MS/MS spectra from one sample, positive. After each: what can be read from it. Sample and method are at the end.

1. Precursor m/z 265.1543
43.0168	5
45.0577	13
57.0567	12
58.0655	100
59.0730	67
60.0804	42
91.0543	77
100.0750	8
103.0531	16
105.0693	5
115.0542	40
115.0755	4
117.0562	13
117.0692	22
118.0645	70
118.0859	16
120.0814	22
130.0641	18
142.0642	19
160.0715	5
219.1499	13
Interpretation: The ion is C14H21N2O3+. Estimated probability 0.95. Eluted at 205 s.
Fragment ions: 142.0642 C10H8N+ | 130.0641 C9H8N+ | 120.0814 C8H10N+ | 118.0859 C5H12NO2+ | 118.0645 C8H8N+ | 117.0692 C9H9+ | 117.0562 C8H7N+• | 115.0755 C6H11O2+ | 115.0542 C9H7+ | 105.0693 C8H9+ | 103.0531 C8H7+ | 100.0750 C5H10NO+ | 91.0543 C7H7+ | 60.0804 C3H10N+ | 58.0655 C3H8N+ | 43.0168 C2H3O+
Chance of each structure for C14H21N2O3 [M]+: 22% C[N+](C)(C)CC(=O)NC(Cc1ccccc1)C(=O)O (in silico) | 78% other

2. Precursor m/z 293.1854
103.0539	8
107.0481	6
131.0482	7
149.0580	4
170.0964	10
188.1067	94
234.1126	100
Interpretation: Likely formula C16H25N2O3 ([M]+, ion C16H25N2O3+). Likely class: Carboxylic acids and derivatives. Estimated probability 0.96. Eluted at 203 s.
Fragment ions: 234.1126 C13H16NO3+ | 188.1067 C12H14NO+ | 131.0482 C9H7O+ | 107.0481 C7H7O+ | 103.0539 C8H7+
Chance of each structure for C16H25N2O3 [M]+: 22% C[N+](C)(C)CCCC(=O)NC(Cc1ccccc1)C(=O)O (in silico) | 78% other

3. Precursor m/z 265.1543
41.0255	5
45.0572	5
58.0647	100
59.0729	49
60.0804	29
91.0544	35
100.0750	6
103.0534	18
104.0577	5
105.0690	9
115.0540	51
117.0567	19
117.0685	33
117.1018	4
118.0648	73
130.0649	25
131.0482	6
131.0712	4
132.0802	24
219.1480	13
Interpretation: The ion is C14H21N2O3+. Estimated probability 0.95. Eluted at 200 s.
Fragment ions: 219.1480 C13H19N2O+ | 132.0802 C9H10N+ | 131.0482 C9H7O+ | 130.0649 C9H8N+ | 118.0648 C8H8N+ | 117.1018 C5H13N2O+ | 117.0567 C8H7N+• | 115.0540 C9H7+ | 105.0690 C8H9+ | 103.0534 C8H7+ | 100.0750 C5H10NO+ | 91.0544 C7H7+ | 60.0804 C3H10N+ | 58.0647 C3H8N+
Chance of each structure for C14H21N2O3 [M]+: 22% C[N+](C)(C)CC(=O)NC(Cc1ccccc1)C(=O)O (in silico) | 78% other

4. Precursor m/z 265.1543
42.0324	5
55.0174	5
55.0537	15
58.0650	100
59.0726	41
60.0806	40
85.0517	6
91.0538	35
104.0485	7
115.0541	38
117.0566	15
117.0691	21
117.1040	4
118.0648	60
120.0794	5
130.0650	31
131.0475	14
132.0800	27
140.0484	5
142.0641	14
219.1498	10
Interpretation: The ion is C14H21N2O3+. Estimated probability 0.95. Eluted at 204 s.
Fragment ions: 142.0641 C10H8N+ | 140.0484 C10H6N+ | 132.0800 C9H10N+ | 130.0650 C9H8N+ | 118.0648 C8H8N+ | 117.0691 C9H9+ | 117.0566 C8H7N+• | 115.0541 C9H7+ | 104.0485 C7H6N+ | 91.0538 C7H7+ | 60.0806 C3H10N+ | 58.0650 C3H8N+ | 55.0537 C4H7+ | 55.0174 C3H3O+
Chance of each structure for C14H21N2O3 [M]+: 22% C[N+](C)(C)CC(=O)NC(Cc1ccccc1)C(=O)O (in silico) | 78% other

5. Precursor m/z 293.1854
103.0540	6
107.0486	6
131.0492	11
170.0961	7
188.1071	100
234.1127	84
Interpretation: Likely formula C16H25N2O3 ([M]+, ion C16H25N2O3+). Likely class: Carboxylic acids and derivatives. Estimated probability 0.97. Eluted at 205 s.
Fragment ions: 234.1127 C13H16NO3+ | 188.1071 C12H14NO+ | 131.0492 C9H7O+ | 107.0486 C7H7O+ | 103.0540 C8H7+
Chance of each structure for C16H25N2O3 [M]+: 22% C[N+](C)(C)CCCC(=O)NC(Cc1ccccc1)C(=O)O (in silico) | 78% other

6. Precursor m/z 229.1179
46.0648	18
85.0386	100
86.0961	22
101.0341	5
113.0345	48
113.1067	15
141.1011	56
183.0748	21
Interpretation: Likely formula C10H16N2O4 ([M+H]+, ion C10H17N2O4+). Likely class: Carboxylic acids and derivatives. Estimated probability 0.93. Eluted at 191 s.
Fragment ions: 141.1011 C7H13N2O+ | 113.1067 C6H13N2+ | 113.0345 C4H5N2O2+ | 101.0341 C3H5N2O2+ | 86.0961 C5H12N+ | 85.0386 C3H5N2O+ | 46.0648 C2H8N+
Chance of each structure for C10H16N2O4 [M+H]+: 10% 2-(5-butan-2-yl-3,6-dioxopiperazin-2-yl)acetic acid, CCC(C)C1NC(=O)C(CC(=O)O)NC1=O (in silico) | 9% CC(C)CC1NC(=O)C(CC(=O)O)NC1=O | 81% other

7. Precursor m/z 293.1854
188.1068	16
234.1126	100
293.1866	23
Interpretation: The ion is C16H25N2O3+. Estimated probability 0.91. Eluted at 205 s.
Fragment ions: 293.1866 C16H25N2O3+ (precursor) | 234.1126 C13H16NO3+ | 188.1068 C12H14NO+

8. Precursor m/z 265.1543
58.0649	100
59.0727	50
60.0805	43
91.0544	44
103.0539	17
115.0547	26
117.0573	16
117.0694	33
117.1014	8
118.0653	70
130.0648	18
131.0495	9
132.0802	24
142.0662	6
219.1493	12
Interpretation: The ion is C14H21N2O3+. Estimated probability 0.95. Eluted at 202 s.
Fragment ions: 219.1493 C13H19N2O+ | 132.0802 C9H10N+ | 131.0495 C9H7O+ | 130.0648 C9H8N+ | 118.0653 C8H8N+ | 117.1014 C5H13N2O+ | 117.0694 C9H9+ | 117.0573 C8H7N+• | 115.0547 C9H7+ | 103.0539 C8H7+ | 91.0544 C7H7+ | 60.0805 C3H10N+ | 58.0649 C3H8N+
Chance of each structure for C14H21N2O3 [M]+: 22% C[N+](C)(C)CC(=O)NC(Cc1ccccc1)C(=O)O (in silico) | 78% other

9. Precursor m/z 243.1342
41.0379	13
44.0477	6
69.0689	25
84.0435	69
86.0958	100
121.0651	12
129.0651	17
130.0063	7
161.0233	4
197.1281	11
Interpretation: The ion is C11H19N2O4+. Estimated probability 1.00. Eluted at 198 s.
Fragment ions: 197.1281 C10H17N2O2+ | 129.0651 C5H9N2O2+ | 121.0651 C8H9O+ | 86.0958 C5H12N+ | 84.0435 C4H6NO+ | 69.0689 C5H9+ | 41.0379 C3H5+
Chance of each structure for C11H18N2O4 [M+H]+: 13% 3-(5-butan-2-yl-3,6-dioxopiperazin-2-yl)propanoic acid, CCC(C)C1NC(=O)C(CCC(=O)O)NC1=O | 87% other

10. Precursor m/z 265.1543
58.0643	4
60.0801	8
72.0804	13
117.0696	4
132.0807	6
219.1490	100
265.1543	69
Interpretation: Best ion formula, uncertain: C14H21N2O3+. Likely class: Carboxylic acids and derivatives. Estimated probability 0.89. Eluted at 204 s.
Fragment ions: 265.1543 C14H21N2O3+ (precursor) | 219.1490 C13H19N2O+ | 132.0807 C9H10N+ | 117.0696 C9H9+ | 72.0804 C4H10N+ | 60.0801 C3H10N+ | 58.0643 C3H8N+
Chance of each structure for C14H21N2O3 [M]+: 22% C[N+](C)(C)CC(=O)NC(Cc1ccccc1)C(=O)O (in silico) | 78% other

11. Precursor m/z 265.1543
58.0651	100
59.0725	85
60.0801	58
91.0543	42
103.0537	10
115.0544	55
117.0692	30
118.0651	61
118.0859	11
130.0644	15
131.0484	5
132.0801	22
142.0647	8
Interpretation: The ion is C14H21N2O3+. Estimated probability 0.95. Eluted at 200 s.
Fragment ions: 142.0647 C10H8N+ | 132.0801 C9H10N+ | 131.0484 C9H7O+ | 130.0644 C9H8N+ | 118.0859 C5H12NO2+ | 118.0651 C8H8N+ | 117.0692 C9H9+ | 115.0544 C9H7+ | 103.0537 C8H7+ | 91.0543 C7H7+ | 60.0801 C3H10N+ | 58.0651 C3H8N+

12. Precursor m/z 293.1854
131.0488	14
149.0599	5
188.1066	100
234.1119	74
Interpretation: Likely formula C16H25N2O3 ([M]+, ion C16H25N2O3+). Estimated probability 0.97. Eluted at 204 s.
Fragment ions: 234.1119 C13H16NO3+ | 188.1066 C12H14NO+ | 149.0599 C9H9O2+ | 131.0488 C9H7O+
Chance of each structure for C16H25N2O3 [M]+: 22% C[N+](C)(C)CCCC(=O)NC(Cc1ccccc1)C(=O)O (in silico) | 78% other

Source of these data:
Organism or sample type: Aspergillus section Flavi
Instrument: Agilent Quadrupole Time-of-Flight LC/MS
Material: agar culture plugs
Time: 7 days
Extract: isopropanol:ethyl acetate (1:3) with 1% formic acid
Medium: Czapek yeast agar (CYA)
Dataset: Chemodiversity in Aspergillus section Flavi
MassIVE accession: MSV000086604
